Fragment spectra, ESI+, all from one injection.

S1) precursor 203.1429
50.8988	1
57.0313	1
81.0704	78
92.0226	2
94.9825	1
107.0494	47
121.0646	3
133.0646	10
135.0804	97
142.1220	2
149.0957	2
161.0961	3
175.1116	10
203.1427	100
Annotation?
Composition C14H19O+; not identified further. Class: Phenol ethers. Estimated probability 1.00. Observed at 4.4 min.
Peak assignments: 81.0704: C6H9+ | 107.0494: C7H7O+ loss of C7H12 | 133.0646: C9H9O+ loss of C5H10 | 135.0804: C9H11O+ loss of C5H8 | 175.1116: C12H15O+ loss of C2H4 | 203.1427: C14H19O+ (precursor)

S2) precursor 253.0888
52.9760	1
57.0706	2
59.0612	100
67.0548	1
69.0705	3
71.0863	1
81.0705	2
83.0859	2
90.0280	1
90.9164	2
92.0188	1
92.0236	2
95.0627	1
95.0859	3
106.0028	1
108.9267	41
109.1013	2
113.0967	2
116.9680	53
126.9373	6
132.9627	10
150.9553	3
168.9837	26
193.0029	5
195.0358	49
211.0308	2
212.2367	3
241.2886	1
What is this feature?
No confident match or formula. Observed at 4.4 min.

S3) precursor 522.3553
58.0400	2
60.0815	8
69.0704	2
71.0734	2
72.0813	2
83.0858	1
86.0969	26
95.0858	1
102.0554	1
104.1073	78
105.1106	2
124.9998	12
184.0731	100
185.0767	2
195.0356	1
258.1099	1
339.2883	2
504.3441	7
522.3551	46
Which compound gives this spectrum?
LPC 18:1, C26H52NO7P, [M+H]+; lysophosphatidylcholine by its class-specific fragments. Observed at 4.4 min.
Peak assignments: 60.0815: C3H10N+ | 86.0969: C5H12N+ | 104.1073: C5H14NO+ | 124.9998: C2H6O4P+ | 184.0731: C5H15NO4P+ | 522.3551: C26H53NO7P+ (precursor)

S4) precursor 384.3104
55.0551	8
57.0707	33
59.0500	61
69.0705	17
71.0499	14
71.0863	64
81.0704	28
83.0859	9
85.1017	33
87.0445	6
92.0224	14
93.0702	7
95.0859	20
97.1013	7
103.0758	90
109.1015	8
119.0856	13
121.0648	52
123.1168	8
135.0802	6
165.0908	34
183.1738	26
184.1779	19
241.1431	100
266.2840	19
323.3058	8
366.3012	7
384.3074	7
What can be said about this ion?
C22H42NO4+; most likely C22H38O4 as [M+NH4]+. No structure assigned. Estimated probability 0.97. Observed at 4.4 min.
Possible structures for C22H38O4 [M+NH4]+ (probability): 13% CCCCCCC(C)(C)c1ccc(OCCOCCOCCOC)cc1 (in silico) | 87% not listed
Peak assignments: 55.0551: C4H7+ | 57.0707: C4H9+ | 59.0500: C3H7O+ | 69.0705: C5H9+ | 71.0499: C4H7O+ | 71.0863: C5H11+ | 81.0704: C6H9+ | 83.0859: C6H11+ | 85.1017: C6H13+ | 87.0445: C4H7O2+ | 93.0702: C7H9+ | 95.0859: C7H11+ | 97.1013: C7H13+ | 103.0758: C5H11O2+ | 109.1015: C8H13+ | 119.0856: C9H11+ | 121.0648: C8H9O+ | 123.1168: C9H15+ | 135.0802: C9H11O+ | 165.0908: C10H13O2+ | 241.1431: C13H21O4+ | 266.2840: C18H36N+ | 366.3012: C22H40NO3+ loss of H2O | 384.3074: C22H42NO4+ (precursor)

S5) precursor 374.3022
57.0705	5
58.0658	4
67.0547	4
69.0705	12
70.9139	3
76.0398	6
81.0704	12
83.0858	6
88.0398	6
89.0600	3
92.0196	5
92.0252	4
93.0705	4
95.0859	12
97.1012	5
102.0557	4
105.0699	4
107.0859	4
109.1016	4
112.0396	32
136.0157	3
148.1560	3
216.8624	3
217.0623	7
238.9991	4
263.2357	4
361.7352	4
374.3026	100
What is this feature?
Composition C22H41NNaO2+; not identified further. This ion alone may not settle the call. Estimated probability 0.94. Observed at 4.4 min.
Peak assignments: 57.0705: C4H9+ | 58.0658: C3H8N+ | 67.0547: C5H7+ | 69.0705: C5H9+ | 76.0398: C2H6NO2+ | 81.0704: C6H9+ | 83.0858: C6H11+ | 88.0398: C3H6NO2+ | 92.0252: C6H4O+• | 93.0705: C7H9+ | 95.0859: C7H11+ | 97.1012: C7H13+ | 102.0557: C4H8NO2+ | 105.0699: C8H9+ | 107.0859: C8H11+ | 109.1016: C8H13+ | 112.0396: C5H6NO2+ | 263.2357: C16H32NaO+ | 374.3026: C22H41NNaO2+ (precursor)

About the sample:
Source: Homo sapiens
Instrument: Q-Exactive MS
Study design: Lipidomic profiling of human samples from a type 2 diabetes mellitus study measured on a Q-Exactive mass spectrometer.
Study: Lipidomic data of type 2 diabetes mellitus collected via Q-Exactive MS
Keywords: metabolomics
